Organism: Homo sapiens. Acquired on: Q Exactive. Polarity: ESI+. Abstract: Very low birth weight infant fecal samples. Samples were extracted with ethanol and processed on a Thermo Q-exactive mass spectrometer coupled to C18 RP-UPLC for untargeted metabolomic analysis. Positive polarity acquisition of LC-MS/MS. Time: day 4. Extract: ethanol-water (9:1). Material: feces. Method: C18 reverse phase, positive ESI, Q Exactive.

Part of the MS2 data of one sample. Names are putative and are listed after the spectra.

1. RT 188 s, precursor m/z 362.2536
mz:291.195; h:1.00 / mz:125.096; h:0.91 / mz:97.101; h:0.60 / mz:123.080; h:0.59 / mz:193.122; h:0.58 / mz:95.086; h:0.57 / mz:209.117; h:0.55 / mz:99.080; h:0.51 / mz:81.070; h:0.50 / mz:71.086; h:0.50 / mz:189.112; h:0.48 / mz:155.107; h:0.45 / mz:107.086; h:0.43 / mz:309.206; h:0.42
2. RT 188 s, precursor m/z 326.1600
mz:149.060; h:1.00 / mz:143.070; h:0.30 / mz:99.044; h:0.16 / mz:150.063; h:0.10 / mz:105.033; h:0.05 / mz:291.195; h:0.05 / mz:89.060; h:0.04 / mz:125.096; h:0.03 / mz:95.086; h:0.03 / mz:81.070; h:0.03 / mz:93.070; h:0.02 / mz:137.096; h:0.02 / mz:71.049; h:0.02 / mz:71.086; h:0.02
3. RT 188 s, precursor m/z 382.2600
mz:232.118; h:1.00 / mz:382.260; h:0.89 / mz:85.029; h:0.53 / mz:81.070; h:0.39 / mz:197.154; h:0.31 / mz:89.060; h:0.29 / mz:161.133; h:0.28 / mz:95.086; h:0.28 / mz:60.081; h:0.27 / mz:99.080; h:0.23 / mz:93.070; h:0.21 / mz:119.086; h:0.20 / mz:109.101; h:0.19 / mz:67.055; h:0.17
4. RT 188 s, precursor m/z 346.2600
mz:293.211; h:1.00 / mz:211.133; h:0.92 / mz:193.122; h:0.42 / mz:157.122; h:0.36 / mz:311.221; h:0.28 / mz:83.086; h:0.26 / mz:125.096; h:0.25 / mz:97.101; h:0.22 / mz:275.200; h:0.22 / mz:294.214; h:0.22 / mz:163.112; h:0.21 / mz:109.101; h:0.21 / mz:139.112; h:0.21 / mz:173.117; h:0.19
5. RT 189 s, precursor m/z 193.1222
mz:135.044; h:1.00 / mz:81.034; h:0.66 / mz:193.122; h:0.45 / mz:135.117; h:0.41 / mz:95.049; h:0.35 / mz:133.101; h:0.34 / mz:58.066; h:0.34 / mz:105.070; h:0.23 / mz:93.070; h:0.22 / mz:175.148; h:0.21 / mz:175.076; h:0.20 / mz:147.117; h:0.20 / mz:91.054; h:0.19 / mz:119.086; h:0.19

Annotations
1 (362.2536): Fragment formulas: 291.195 C18H27O3+, 125.096 C8H13O+, 97.101 C7H13+. C18H36NO6+; most likely C18H32O6 as [M+NH4]+. No structure assigned. Estimated probability 1.00.
2 (326.1600): Assigned ions: 149.060 C9H9O2+, 143.070 C7H11O3+, 105.033 C7H5O+, 99.044 C5H7O2+. C16H24NO6+; most likely C16H20O6 as [M+NH4]+. No structure assigned. Likely class: Benzene and substituted derivatives. Estimated probability 0.96.
Ranked candidates for C16H20O6 [M+NH4]+: CC(=O)CCC(=O)OCCOCCOC(=O)c1ccccc1 (in silico): 0.20 | something else: 0.80
3 (382.2600): CAR 14:3;O, C21H35NO5, [M+H]+; acylcarnitine by its class-specific fragments.
4 (346.2600): C18H36NO5+; most likely C18H32O5 as [M+NH4]+. No structure assigned.
5 (193.1222): Composition C12H17O2+; not identified further.
